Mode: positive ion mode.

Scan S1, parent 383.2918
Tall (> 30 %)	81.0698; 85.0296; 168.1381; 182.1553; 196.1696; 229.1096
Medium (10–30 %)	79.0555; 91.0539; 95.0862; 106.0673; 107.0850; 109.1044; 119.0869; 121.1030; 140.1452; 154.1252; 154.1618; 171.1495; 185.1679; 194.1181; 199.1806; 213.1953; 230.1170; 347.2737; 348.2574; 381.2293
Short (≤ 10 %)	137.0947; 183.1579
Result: Ion formula C21H39N2O4+; adduct and structure open. Confidence 0.96. tR 2.9 min.
Assigned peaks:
79.0555: C6H7+
81.0698: C6H9+
85.0296: C4H5O2+
91.0539: C7H7+
95.0862: C7H11+
106.0673: C7H8N+
107.0850: C8H11+
119.0869: C9H11+
121.1030: C9H13+
137.0947: C9H13O+
140.1452: C9H18N+
168.1381: C10H18NO+
171.1495: C9H19N2O+
182.1553: C11H20NO+
194.1181: C11H16NO2+
196.1696: C12H22NO+
199.1806: C11H23N2O+
213.1953: C12H25N2O+
347.2737: C21H35N2O2+
348.2574: C21H34NO3+

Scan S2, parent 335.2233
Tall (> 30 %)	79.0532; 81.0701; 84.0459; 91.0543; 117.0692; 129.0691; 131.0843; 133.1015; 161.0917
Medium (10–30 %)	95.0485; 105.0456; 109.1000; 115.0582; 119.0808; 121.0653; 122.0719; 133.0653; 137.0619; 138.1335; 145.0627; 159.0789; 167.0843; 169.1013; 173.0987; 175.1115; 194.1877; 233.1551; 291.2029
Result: Ion formula C20H31O4+; adduct and structure open. Confidence 0.98. tR 3.0 min.
Assigned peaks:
79.0532: C6H7+
81.0701: C6H9+
91.0543: C7H7+
95.0485: C6H7O+
109.1000: C8H13+
117.0692: C9H9+
121.0653: C8H9O+
129.0691: C10H9+
131.0843: C10H11+
133.0653: C9H9O+
133.1015: C10H13+
137.0619: C8H9O2+
167.0843: C13H11+
169.1013: C13H13+
175.1115: C12H15O+
233.1551: C15H21O2+

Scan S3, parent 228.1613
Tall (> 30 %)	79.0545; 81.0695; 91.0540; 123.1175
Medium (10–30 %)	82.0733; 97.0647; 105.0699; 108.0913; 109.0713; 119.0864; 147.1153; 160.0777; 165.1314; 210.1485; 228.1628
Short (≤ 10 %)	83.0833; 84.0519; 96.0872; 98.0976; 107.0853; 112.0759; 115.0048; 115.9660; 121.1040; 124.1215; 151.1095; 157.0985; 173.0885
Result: Ion formula C12H22NO3+; adduct and structure open. Confidence 0.92. tR 2.7 min.
Assigned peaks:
79.0545: C6H7+
81.0695: C6H9+
91.0540: C7H7+
97.0647: C6H9O+
98.0976: C6H12N+
105.0699: C8H9+
107.0853: C8H11+
112.0759: C6H10NO+
119.0864: C9H11+
123.1175: C9H15+
210.1485: C12H20NO2+
228.1628: C12H22NO3+ precursor

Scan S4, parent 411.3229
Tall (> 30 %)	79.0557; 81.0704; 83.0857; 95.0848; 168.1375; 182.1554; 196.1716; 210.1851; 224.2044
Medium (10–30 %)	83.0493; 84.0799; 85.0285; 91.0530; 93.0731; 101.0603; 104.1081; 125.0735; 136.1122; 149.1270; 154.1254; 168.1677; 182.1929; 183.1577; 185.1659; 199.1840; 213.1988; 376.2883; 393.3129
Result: Formula only (level 4): C23H42N2O4, [M+H]+. tR 3.0 min.
Assigned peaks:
79.0557: C6H7+
81.0704: C6H9+
83.0493: C5H7O+
83.0857: C6H11+
84.0799: C5H10N+
85.0285: C4H5O2+
91.0530: C7H7+
95.0848: C7H11+
101.0603: C5H9O2+
104.1081: C5H14NO+
136.1122: C9H14N+
149.1270: C6H17N2O2+
168.1375: C10H18NO+
182.1554: C11H20NO+
182.1929: C12H24N+
185.1659: C10H21N2O+
196.1716: C12H22NO+
210.1851: C13H24NO+
213.1988: C12H25N2O+
376.2883: C23H38NO3+
393.3129: C23H41N2O3+

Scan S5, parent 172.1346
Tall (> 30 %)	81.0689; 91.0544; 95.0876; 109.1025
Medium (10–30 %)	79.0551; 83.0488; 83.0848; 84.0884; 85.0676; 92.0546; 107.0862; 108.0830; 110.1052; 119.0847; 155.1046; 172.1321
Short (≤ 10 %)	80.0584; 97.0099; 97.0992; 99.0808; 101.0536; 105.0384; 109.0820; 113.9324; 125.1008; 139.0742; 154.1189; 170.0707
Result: Likely formula C9H14O2 ([M+NH4]+, ion C9H18NO2+). Confidence 0.92. tR 2.5 min.
Assigned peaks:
79.0551: C6H7+
81.0689: C6H9+
83.0488: C5H7O+
83.0848: C6H11+
91.0544: C7H7+
95.0876: C7H11+
99.0808: C6H11O+
107.0862: C8H11+
109.1025: C8H13+
119.0847: C9H11+
172.1321: C9H18NO2+ precursor

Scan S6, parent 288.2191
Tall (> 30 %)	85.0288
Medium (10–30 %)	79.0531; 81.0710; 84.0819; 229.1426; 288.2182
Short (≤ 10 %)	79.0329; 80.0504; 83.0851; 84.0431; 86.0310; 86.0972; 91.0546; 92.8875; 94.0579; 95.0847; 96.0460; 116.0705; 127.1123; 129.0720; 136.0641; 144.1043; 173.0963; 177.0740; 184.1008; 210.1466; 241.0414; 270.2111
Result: Ion formula C15H30NO4+; adduct and structure open. Class: Fatty Acyls. Confidence 0.97. tR 2.7 min.
Assigned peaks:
79.0531: C6H7+
80.0504: C5H6N+
81.0710: C6H9+
83.0851: C6H11+
84.0431: C4H6NO+
84.0819: C5H10N+
85.0288: C4H5O2+
86.0972: C5H12N+
91.0546: C7H7+
95.0847: C7H11+
96.0460: C5H6NO+
116.0705: C5H10NO2+
127.1123: C8H15O+
129.0720: C10H9+
229.1426: C12H21O4+
288.2182: C15H30NO4+ precursor

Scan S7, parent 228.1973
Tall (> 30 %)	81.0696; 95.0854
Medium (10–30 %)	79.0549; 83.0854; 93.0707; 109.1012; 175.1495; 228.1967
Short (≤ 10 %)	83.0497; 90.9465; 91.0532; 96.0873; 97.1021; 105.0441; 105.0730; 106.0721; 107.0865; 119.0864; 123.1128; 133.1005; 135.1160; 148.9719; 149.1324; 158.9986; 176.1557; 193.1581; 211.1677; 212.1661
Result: Ion formula C13H26NO2+; adduct and structure open. Confidence 1.00. tR 3.0 min.
Assigned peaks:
79.0549: C6H7+
81.0696: C6H9+
83.0854: C6H11+
91.0532: C7H7+
93.0707: C7H9+
95.0854: C7H11+
97.1021: C7H13+
107.0865: C8H11+
109.1012: C8H13+
119.0864: C9H11+
133.1005: C10H13+
135.1160: C10H15+
175.1495: C13H19+
193.1581: C13H21O+
211.1677: C13H23O2+
212.1661: C12H22NO2+
228.1967: C13H26NO2+ precursor

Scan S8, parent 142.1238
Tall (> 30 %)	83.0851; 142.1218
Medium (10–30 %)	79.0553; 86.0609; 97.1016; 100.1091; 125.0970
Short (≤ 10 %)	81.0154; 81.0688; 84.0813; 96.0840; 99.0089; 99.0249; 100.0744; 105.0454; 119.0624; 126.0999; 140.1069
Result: Ion formula C8H16NO+; adduct and structure open. Confidence 1.00. tR 2.4 min.
Assigned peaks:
79.0553: C6H7+
81.0688: C6H9+
83.0851: C6H11+
84.0813: C5H10N+
86.0609: C4H8NO+
97.1016: C7H13+
100.0744: C5H10NO+
125.0970: C8H13O+
142.1218: C8H16NO+ precursor

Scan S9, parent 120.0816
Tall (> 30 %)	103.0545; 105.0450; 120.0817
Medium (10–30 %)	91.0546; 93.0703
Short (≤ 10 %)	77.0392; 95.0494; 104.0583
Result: Ion formula C8H10N+; adduct and structure open. Confidence 1.00. tR 0.9 min.
Assigned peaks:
91.0546: C7H7+
93.0703: C7H9+
103.0545: C8H7+
120.0817: C8H10N+ precursor

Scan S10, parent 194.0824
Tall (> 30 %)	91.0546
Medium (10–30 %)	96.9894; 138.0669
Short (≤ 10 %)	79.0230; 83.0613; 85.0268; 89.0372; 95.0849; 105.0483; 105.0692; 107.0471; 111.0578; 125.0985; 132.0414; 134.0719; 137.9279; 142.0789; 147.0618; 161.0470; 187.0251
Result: Ion formula C10H12NO3+; adduct and structure open. Confidence 0.92. tR 2.4 min.
Assigned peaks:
85.0268: C4H5O2+
89.0372: C7H5+
91.0546: C7H7+
95.0849: C7H11+
105.0692: C8H9+

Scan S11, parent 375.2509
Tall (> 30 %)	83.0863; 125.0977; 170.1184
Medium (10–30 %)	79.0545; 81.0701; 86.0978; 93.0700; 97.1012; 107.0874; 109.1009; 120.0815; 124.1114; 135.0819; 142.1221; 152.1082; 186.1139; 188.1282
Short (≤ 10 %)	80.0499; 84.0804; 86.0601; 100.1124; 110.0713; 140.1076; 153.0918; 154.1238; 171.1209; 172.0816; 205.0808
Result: Ion formula C18H35N2O6+; adduct and structure open. Class: Fatty Acyls. Confidence 0.93. tR 2.5 min.
Assigned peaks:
79.0545: C6H7+
80.0499: C5H6N+
81.0701: C6H9+
83.0863: C6H11+
84.0804: C5H10N+
86.0601: C4H8NO+
86.0978: C5H12N+
93.0700: C7H9+
97.1012: C7H13+
100.1124: C6H14N+
107.0874: C8H11+
109.1009: C8H13+
120.0815: C8H10N+
124.1114: C8H14N+
125.0977: C8H13O+
135.0819: C9H11O+
140.1076: C8H14NO+
142.1221: C8H16NO+
152.1082: C9H14NO+
153.0918: C9H13O2+
154.1238: C9H16NO+
170.1184: C9H16NO2+
186.1139: C9H16NO3+
188.1282: C9H18NO3+
205.0808: C7H13N2O5+

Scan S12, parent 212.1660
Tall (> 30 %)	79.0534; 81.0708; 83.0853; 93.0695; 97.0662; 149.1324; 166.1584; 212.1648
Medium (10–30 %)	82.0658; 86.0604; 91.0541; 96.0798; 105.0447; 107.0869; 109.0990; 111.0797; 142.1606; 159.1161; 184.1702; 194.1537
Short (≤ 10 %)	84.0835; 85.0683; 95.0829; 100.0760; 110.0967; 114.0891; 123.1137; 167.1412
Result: Ion formula C12H22NO2+; adduct and structure open. Confidence 1.00. tR 2.7 min.
Assigned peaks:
79.0534: C6H7+
81.0708: C6H9+
82.0658: C5H8N+
83.0853: C6H11+
86.0604: C4H8NO+
91.0541: C7H7+
93.0695: C7H9+
96.0798: C6H10N+
97.0662: C6H9O+
100.0760: C5H10NO+
107.0869: C8H11+
110.0967: C7H12N+
111.0797: C7H11O+
142.1606: C9H20N+
149.1324: C11H17+
159.1161: C12H15+
166.1584: C11H20N+
184.1702: C11H22NO+
194.1537: C12H20NO+
212.1648: C12H22NO2+ precursor

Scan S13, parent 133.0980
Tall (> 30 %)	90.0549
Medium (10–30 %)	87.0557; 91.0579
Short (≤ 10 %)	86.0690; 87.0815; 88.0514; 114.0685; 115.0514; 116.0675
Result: Likely formula C5H12N2O2 ([M+H]+, ion C5H13N2O2+). Confidence 0.94. tR 0.3 min.
Assigned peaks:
87.0557: C3H7N2O+
90.0549: C3H8NO2+
Structure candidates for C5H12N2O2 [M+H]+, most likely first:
2-(1-aminoethylamino)propanoic acid, CC(N)NC(C)C(=O)O, p=0.48
2-aminoethyl (2S)-2-aminopropanoate, CC(N)C(=O)OCCN, p=0.04
2-aminoethyl 2-(methylamino)acetate, CNCC(=O)OCCN, p=0.03
not listed, p=0.45

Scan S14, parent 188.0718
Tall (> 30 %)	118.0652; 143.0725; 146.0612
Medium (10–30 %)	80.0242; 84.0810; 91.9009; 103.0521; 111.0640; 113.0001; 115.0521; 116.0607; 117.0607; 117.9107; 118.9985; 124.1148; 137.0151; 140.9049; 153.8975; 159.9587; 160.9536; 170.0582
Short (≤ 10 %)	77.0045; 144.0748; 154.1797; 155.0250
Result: Ion formula C11H10NO2+; adduct and structure open. Confidence 0.97. tR 0.8 min.
Assigned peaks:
118.0652: C8H8N+
146.0612: C9H8NO+

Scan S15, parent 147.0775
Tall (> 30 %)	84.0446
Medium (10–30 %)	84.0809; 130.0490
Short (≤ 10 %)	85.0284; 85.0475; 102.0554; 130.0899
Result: [M+H]+, C5H10N2O3, NC(=O)CCC(N)C(=O)O, Glutamine [level 2]. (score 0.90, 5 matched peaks). tR 0.4 min.
Assigned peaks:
84.0446: C4H6NO+
85.0284: C4H5O2+
102.0554: C4H8NO2+
130.0490: C5H8NO3+

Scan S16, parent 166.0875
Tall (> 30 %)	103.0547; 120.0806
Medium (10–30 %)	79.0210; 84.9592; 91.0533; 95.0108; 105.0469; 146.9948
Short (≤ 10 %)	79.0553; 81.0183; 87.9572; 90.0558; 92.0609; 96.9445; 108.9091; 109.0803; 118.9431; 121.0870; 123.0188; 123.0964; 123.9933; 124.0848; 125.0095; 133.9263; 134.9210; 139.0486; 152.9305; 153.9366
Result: Likely formula C9H11NO2 ([M+H]+, ion C9H12NO2+). Confidence 0.97. tR 1.9 min.
Assigned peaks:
79.0553: C6H7+
90.0558: C3H8NO2+
91.0533: C7H7+
103.0547: C8H7+
120.0806: C8H10N+
Structure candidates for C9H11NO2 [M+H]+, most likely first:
Phenylalanine, NC(Cc1ccccc1)C(=O)O, p=0.10
not listed, p=0.90

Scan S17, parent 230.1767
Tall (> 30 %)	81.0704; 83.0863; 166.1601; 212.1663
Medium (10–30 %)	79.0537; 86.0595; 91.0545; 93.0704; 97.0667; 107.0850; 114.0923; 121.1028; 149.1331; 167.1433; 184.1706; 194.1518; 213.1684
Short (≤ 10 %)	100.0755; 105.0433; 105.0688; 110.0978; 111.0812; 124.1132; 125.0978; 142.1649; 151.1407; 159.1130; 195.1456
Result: Ion formula C12H24NO3+; adduct and structure open. Class: Fatty Acyls. Confidence 1.00. tR 2.8 min.
Assigned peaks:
79.0537: C6H7+
81.0704: C6H9+
83.0863: C6H11+
86.0595: C4H8NO+
91.0545: C7H7+
93.0704: C7H9+
97.0667: C6H9O+
100.0755: C5H10NO+
105.0688: C8H9+
107.0850: C8H11+
110.0978: C7H12N+
111.0812: C7H11O+
114.0923: C6H12NO+
121.1028: C9H13+
124.1132: C8H14N+
125.0978: C8H13O+
149.1331: C11H17+
166.1601: C11H20N+
167.1433: C11H19O+
184.1706: C11H22NO+
212.1663: C12H22NO2+

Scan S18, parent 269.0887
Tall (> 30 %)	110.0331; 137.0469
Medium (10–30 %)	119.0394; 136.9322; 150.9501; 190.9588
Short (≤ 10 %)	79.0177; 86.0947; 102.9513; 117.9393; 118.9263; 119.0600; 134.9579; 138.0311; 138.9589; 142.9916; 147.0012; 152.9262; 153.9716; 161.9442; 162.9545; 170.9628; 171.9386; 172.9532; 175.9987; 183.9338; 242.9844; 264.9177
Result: Likely formula C10H12N4O5 ([M+H]+, ion C10H13N4O5+). Class: Purine nucleosides. Confidence 0.90. tR 1.5 min.
Assigned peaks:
79.0177: C5H3O+
119.0600: C7H7N2+
137.0469: C5H5N4O+
138.0311: C5H4N3O2+
Structure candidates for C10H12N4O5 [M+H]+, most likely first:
Inosine, O=c1nc[nH]c2c1ncn2C1OC(CO)C(O)C1O, p=0.26
Allopurinol riboside, OCC1OC(n2ncc3c(O)ncnc32)C(O)C1O, p=0.10
not listed, p=0.64

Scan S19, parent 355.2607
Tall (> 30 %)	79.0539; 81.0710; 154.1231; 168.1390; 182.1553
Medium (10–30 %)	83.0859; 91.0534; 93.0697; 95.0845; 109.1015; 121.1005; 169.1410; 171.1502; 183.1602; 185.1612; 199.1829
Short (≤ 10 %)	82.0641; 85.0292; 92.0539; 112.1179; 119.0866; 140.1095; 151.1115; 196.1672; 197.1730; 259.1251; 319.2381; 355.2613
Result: Ion formula C19H35N2O4+; adduct and structure open. Confidence 0.99. tR 2.8 min.
Assigned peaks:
79.0539: C6H7+
81.0710: C6H9+
82.0641: C5H8N+
83.0859: C6H11+
85.0292: C4H5O2+
91.0534: C7H7+
93.0697: C7H9+
95.0845: C7H11+
109.1015: C8H13+
119.0866: C9H11+
121.1005: C9H13+
151.1115: C10H15O+
154.1231: C9H16NO+
168.1390: C10H18NO+
171.1502: C9H19N2O+
182.1553: C11H20NO+
199.1829: C11H23N2O+
319.2381: C19H31N2O2+
355.2613: C19H35N2O4+ precursor

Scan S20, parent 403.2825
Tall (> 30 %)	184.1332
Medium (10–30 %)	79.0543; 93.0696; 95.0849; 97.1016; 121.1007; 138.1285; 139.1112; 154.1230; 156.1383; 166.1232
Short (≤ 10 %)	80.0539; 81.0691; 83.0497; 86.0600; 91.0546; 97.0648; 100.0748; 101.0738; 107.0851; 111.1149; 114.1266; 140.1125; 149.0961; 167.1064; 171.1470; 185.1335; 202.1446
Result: Ion formula C20H39N2O6+; adduct and structure open. Another ion of the same compound would help confirm this. Confidence 0.90. tR 2.5 min.
Assigned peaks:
79.0543: C6H7+
81.0691: C6H9+
83.0497: C5H7O+
86.0600: C4H8NO+
91.0546: C7H7+
93.0696: C7H9+
95.0849: C7H11+
97.0648: C6H9O+
97.1016: C7H13+
100.0748: C5H10NO+
107.0851: C8H11+
114.1266: C7H16N+
121.1007: C9H13+
138.1285: C9H16N+
139.1112: C9H15O+
149.0961: C10H13O+
154.1230: C9H16NO+
156.1383: C9H18NO+
166.1232: C10H16NO+
167.1064: C10H15O2+
184.1332: C10H18NO2+
185.1335: C14H17+
202.1446: C10H20NO3+

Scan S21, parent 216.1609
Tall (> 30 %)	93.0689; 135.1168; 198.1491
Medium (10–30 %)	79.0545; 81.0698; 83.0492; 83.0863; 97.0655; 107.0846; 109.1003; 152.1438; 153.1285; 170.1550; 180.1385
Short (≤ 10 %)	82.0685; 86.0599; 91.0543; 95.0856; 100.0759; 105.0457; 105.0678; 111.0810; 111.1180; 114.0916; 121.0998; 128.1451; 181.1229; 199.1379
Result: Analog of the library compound (CCCC(C)CC(CN)CC(=O)O); mass difference +27.9949, +CO. So [M+H]+ of C11H21NO3. The formula is firmer than the structure. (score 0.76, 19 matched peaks). tR 2.6 min.
Assigned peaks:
79.0545: C6H7+
81.0698: C6H9+
83.0492: C5H7O+
83.0863: C6H11+
93.0689: C7H9+
95.0856: C7H11+
97.0655: C6H9O+
100.0759: C5H10NO+
107.0846: C8H11+
109.1003: C8H13+
111.0810: C7H11O+
111.1180: C8H15+
135.1168: C10H15+
152.1438: C10H18N+
153.1285: C10H17O+
170.1550: C10H20NO+
180.1385: C11H18NO+
181.1229: C11H17O2+
198.1491: C11H20NO2+

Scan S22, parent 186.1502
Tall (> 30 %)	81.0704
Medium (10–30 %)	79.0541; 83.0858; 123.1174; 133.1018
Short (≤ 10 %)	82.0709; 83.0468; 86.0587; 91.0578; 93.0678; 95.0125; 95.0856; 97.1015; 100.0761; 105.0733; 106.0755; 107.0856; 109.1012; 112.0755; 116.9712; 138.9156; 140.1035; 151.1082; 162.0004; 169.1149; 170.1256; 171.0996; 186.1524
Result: Ion formula C10H20NO2+; adduct and structure open. Confidence 1.00. tR 2.6 min.
Assigned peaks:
79.0541: C6H7+
81.0704: C6H9+
83.0858: C6H11+
95.0856: C7H11+
97.1015: C7H13+
107.0856: C8H11+
109.1012: C8H13+
123.1174: C9H15+
133.1018: C10H13+
Structure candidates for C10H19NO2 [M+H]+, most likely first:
Atagabalin, CC1CC(CN)(CC(=O)O)CC1C, p=0.26
not listed, p=0.74

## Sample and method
Organism: Mus musculus
Instrument: maXis
Material: footpad tissue
Dataset: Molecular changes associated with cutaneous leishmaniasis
